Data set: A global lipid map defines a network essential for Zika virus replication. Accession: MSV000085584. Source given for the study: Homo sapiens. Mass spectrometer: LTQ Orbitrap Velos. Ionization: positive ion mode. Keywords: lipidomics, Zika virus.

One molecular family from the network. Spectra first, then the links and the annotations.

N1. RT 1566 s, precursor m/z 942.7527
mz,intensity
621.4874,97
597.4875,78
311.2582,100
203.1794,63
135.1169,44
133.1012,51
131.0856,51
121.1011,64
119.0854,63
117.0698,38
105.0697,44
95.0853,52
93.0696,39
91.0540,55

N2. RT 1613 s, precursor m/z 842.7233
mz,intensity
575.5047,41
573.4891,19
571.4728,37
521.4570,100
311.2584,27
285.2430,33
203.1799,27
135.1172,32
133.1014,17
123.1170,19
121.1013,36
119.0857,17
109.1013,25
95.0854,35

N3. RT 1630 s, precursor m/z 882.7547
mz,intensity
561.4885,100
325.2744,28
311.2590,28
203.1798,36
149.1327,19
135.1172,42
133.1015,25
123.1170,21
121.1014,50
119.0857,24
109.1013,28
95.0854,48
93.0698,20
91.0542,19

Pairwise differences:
N1 = N3 +C5 (59.9980)
N3 = N2 +C3H4 (40.0314)

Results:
N3: Lipid: TG 53:6 (C56H96O6, [M+NH4]+).
N1: Fragments: 621.4874 C41H65O4+, 597.4875 C39H65O4+, 311.2582 C19H35O3+. Lipid: TG 58:11 (C61H96O6, [M+NH4]+). Sum composition; the individual chains are not resolved.
N2: Ion formula probably C53H96NO6+.
